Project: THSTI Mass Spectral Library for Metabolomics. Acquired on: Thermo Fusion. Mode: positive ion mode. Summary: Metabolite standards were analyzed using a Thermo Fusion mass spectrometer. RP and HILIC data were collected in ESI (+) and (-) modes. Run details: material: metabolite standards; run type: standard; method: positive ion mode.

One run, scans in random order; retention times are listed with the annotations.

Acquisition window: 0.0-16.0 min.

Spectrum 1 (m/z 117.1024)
1. [72.0442]=16 (C3H6NO+ (C2H7N lost))
2. [72.0807]=22 (C4H10N+ (CH3NO lost))
3. [74.9289]=4
4. [78.0727]=4
5. [100.0755]=100 (C5H10NO+ (NH3 lost))
Spectrum 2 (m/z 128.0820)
1. [54.9378]=5
2. [69.0333]=8 (C4H5O+ (CH5N3 lost))
3. [85.0758]=11 (C4H9N2+ (HNCO lost))
4. [86.0599]=100 (C4H8NO+ (CH2N2 lost))
5. [111.0006]=6
6. [111.0550]=18 (C5H7N2O+ (NH3 lost))
7. [128.0817]=46 (C5H10N3O+ precursor)
Spectrum 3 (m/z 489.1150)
1. [86.0964]=4 (C5H12N+)
2. [97.0283]=1 (C5H5O2+)
3. [104.1068]=2 (C5H14NO+ choline)
4. [112.0505]=3 (C4H6N3O+)
5. [124.9996]=2 (C2H6O4P+)
6. [166.0610]=1 (C7H8N3O2+)
7. [184.0728]=100 (C5H15NO4P+ phosphocholine head group)
8. [226.0815]=5 (C9H12N3O4+)
9. [246.0283]=2
10. [264.0388]=76 (C7H11N3O6P+)
11. [280.0936]=4 (C12H14N3O5+)
12. [360.0596]=32 (C12H15N3O8P+ (C2H12NO3P lost))
13. [378.0702]=18
14. [489.1133]=13 (C14H27N4O11P2+ precursor)
Spectrum 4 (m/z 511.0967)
1. [86.0963]=21 (C5H12N+)
2. [97.0283]=4 (C5H5O2+)
3. [104.1068]=8 (C5H14NO+ choline)
4. [112.0505]=6 (C4H6N3O+)
5. [134.0322]=25 (C4H5N3NaO+)
6. [144.9271]=1
7. [146.9814]=34 (C2H5NaO4P+)
8. [166.0606]=2
9. [206.0546]=25
10. [213.9980]=2
11. [216.9861]=1
12. [226.0816]=11
13. [226.9473]=100
14. [268.0102]=7
15. [286.0208]=10
16. [322.9676]=6 (C4H9N2O11P2+ (C10H17N2Na lost))
17. [328.0290]=16
18. [340.9784]=9
19. [382.0419]=5
20. [400.0520]=11
21. [452.0217]=36
22. [511.0949]=73 (C14H26N4NaO11P2+ precursor)
Spectrum 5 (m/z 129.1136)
1. [60.0542]=3
2. [70.0286]=4
3. [70.0651]=100 (C4H8N+ (CH5N3 lost))
4. [87.0552]=15
5. [99.0791]=3
6. [108.8567]=3
7. [112.0867]=16 (C5H10N3+ (NH3 lost))
Spectrum 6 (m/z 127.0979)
1. [68.0495]=22 (C4H6N+ (CH5N3 lost))
2. [84.0803]=4
3. [85.0759]=100 (C4H9N2+ (CH2N2 lost))
4. [96.0313]=5
5. [110.0712]=36 (C5H8N3+ (NH3 lost))
6. [127.0976]=39 (C5H11N4+ precursor)
Spectrum 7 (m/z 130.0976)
1. [70.0651]=100 (C4H8N+ (CH4N2O lost))
2. [71.0491]=6 (C4H7O+ (CH5N3 lost))
3. [71.0601]=1
4. [88.0754]=1
5. [112.0867]=15 (C5H10N3+ (H2O lost))
6. [130.0972]=12 (C5H12N3O+ precursor)
Spectrum 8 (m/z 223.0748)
1. [55.0819]=5
2. [55.9656]=6
3. [88.0215]=45 (C3H6NS+ (C4H9NO4 lost))
4. [90.9908]=5
5. [97.0293]=5 (C5H5O2+ (C2H10N2O2S lost))
6. [98.9753]=100 (H3O4S+ (C7H12N2 lost))
7. [99.9786]=28
8. [105.8487]=5
9. [116.9858]=60
10. [117.9888]=11
11. [134.0268]=40 (C4H8NO2S+ (C3H7NO2 lost))
12. [134.9961]=17
13. [135.9996]=6
14. [140.0015]=12 (C2H6NO4S+ (C5H9N lost))
15. [141.0050]=6
16. [148.0454]=5
17. [148.8112]=9
18. [148.8192]=7
19. [148.8356]=6
20. [158.0119]=8
21. [159.0157]=7
Spectrum 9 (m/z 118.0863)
1. [51.0463]=5
2. [56.8905]=5
3. [72.0806]=15 (C4H10N+ (CH2O2 lost))
4. [118.0860]=100 (C5H12NO2+ precursor)

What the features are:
1 (117.1024): Ion C5H13N2O+, likely [M+H]+ of C5H12N2O; structure open. Class: Carboxylic acids and derivatives. tR 308 s.
Chance of each structure for C5H12N2O [M+H]+: N-monoacetylalkane-alpha,omega-diamine, CC(=O)NCCCN 36% | N-(3-aminopropyl)-N-methylformamide, CN(C=O)CCCN 7% | other 57%
2 (128.0820): Ion formula C5H10N3O+; adduct and structure open. tR 181 s.
3 (489.1150): [M]+, C14H27N4O11P2, C[N+](C)(C)CCOP(=O)(O)OP(=O)(O)OCC1OC(n2ccc(N)nc2=O)C(O)C1O, Citicoline [level 2]. Compound class: Nucleosides, nucleotides, and analogues > Pyrimidine nucleotides. tR 428 s.
4 (511.0967): Level 2: Citicoline | C14H26N4O11P2 | [M+Na]+ | C[N+](C)(C)CCOP(=O)([O-])OP(=O)(O)OCC1OC(n2ccc(N)nc2=O)C(O)C1O. Class: Nucleosides, nucleotides, and analogues / Pyrimidine nucleotides. tR 429 s.
5 (129.1136): Ion C5H13N4+, likely [M+H]+ of C5H12N4; structure open. tR 536 s.
Chance of each structure for C5H12N4 [M+H]+: N=CCCCNC(=N)N (in silico) 15% | other 85%
6 (127.0979): Ion C5H11N4+, likely [M+H]+ of C5H10N4; structure open. Class: Organonitrogen compounds. tR 228 s.
Chance of each structure for C5H10N4 [M+H]+: 2-(3-cyanopropyl)guanidine, N#CCCCN=C(N)N 49% | 5,6-dihydro-1H-pyridazine-2-carboximidamide, N=C(N)N1C=CCCN1 4% | other 47%
7 (130.0976): Ion C5H12N3O+, likely [M+H]+ of C5H11N3O; structure open. tR 299 s.
Chance of each structure for C5H11N3O [M+H]+: 4-guanidinobutanal, N=C(N)NCCCC=O 25% | 2-hydroxypyrrolidine-1-carboximidamide, N=C(N)N1CCCC1O 15% | other 60%
8 (223.0748): [M+H]+ of C7H14N2O4S: Cystathionine, NC(CCSCC(N)C(=O)O)C(=O)O. tR 510 s.
Chance of each structure for C7H14N2O4S [M+H]+: Cystathionine, NC(CCSCC(N)C(=O)O)C(=O)O 95% | other 5%
9 (118.0863): Ion formula C5H12NO2+; adduct and structure open. Class: Carboxylic acids and derivatives. tR 495 s.
